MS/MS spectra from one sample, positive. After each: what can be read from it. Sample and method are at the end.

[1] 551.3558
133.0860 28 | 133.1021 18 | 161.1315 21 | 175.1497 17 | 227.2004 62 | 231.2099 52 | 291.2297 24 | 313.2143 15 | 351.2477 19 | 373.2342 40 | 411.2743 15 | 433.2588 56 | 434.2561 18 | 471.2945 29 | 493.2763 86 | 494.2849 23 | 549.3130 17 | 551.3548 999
C29H52NaO8+; most likely C29H52O8 as [M+Na]+. No structure assigned. This ion alone may not settle the call. (p = 0.90). Retention 6.4 min.
Peak formulas, by exact mass: 551.3548 C29H52NaO8+ precursor | 494.2849 C25H43NaO8+• | 493.2763 C25H42NaO8+ (C4H10 lost) | 411.2743 C23H39O6+ (C6H13NaO2 lost) | 373.2342 C21H34NaO4+ (C8H18O4 lost) | 351.2477 C19H36NaO4+ | 313.2143 C19H30NaO2+ | 231.2099 C17H27+ | 227.2004 C14H27O2+ | 161.1315 C12H17+

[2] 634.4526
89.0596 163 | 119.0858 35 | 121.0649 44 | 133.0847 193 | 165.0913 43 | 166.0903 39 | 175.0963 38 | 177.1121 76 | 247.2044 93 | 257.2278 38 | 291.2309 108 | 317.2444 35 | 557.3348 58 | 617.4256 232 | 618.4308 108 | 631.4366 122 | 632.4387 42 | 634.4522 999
[M+NH4]+ of C33H60O10: Nonoxynol-9, CCCCCCCCCc1ccc(OCCOCCOCCOCCOCCOCCOCCOCCOCCO)cc1, or an isomer much like it. (p = 0.95). Retention 6.4 min.
Peak formulas, by exact mass: 634.4522 C33H64NO10+ precursor | 617.4256 C33H61O10+ (NH3 lost) | 291.2309 C19H31O2+ | 247.2044 C17H27O+ | 177.1121 C8H17O4+ | 175.0963 C8H15O4+ | 165.0913 C10H13O2+ | 133.0847 C6H13O3+ | 121.0649 C8H9O+ | 119.0858 C9H11+ | 89.0596 C4H9O2+
Structure candidates for C33H60O10 [M+NH4]+, most likely first: Nonoxynol-9, CCCCCCCCCc1ccc(OCCOCCOCCOCCOCCOCCOCCOCCOCCO)cc1: 0.24 | CCC(C)CC(C)(CC)c1ccc(OCCOCCOCCOCCOCCOCCOCCOCCOCCO)cc1: 0.08 | CCC(C)CCC(CC)c1ccc(OCCOCCOCCOCCOCCOCCOCCOCCOCCO)cc1: 0.04 | CCCCCC(C)(CC)c1ccc(OCCOCCOCCOCCOCCOCCOCCOCCOCCO)cc1: 0.03 | something else: 0.61

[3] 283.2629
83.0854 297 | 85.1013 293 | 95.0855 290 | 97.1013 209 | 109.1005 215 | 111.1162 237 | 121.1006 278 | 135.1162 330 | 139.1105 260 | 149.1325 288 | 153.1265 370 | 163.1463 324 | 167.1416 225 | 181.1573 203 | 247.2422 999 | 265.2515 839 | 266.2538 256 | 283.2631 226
Composition C18H35O2+; not identified further. (p = 1.00). Retention 6.4 min.
Peak formulas, by exact mass: 283.2631 C18H35O2+ precursor | 265.2515 C18H33O+ (H2O lost) | 247.2422 C18H31+ (2 H2O lost) | 181.1573 C12H21O+ (C6H14O lost) | 167.1416 C11H19O+ (C7H16O lost) | 153.1265 C10H17O+ (C8H18O lost) | 149.1325 C11H17+ (C7H18O2 lost) | 139.1105 C9H15O+ (C9H20O lost) | 135.1162 C10H15+ (C8H20O2 lost) | 121.1006 C9H13+ (C9H22O2 lost) | 111.1162 C8H15+ (C10H20O2 lost) | 109.1005 C8H13+ (C10H22O2 lost) | 97.1013 C7H13+ (C11H22O2 lost) | 95.0855 C7H11+ (C11H24O2 lost) | 85.1013 C6H13+ (C12H22O2 lost) | 83.0854 C6H11+

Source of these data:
Organism: Homo sapiens
Instrument: maXis
Study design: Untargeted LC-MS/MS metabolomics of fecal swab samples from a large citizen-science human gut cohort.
Material: feces
Clinical group: healthy
Extract: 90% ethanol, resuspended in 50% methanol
Title: AmericanGut3K dataset
Accession: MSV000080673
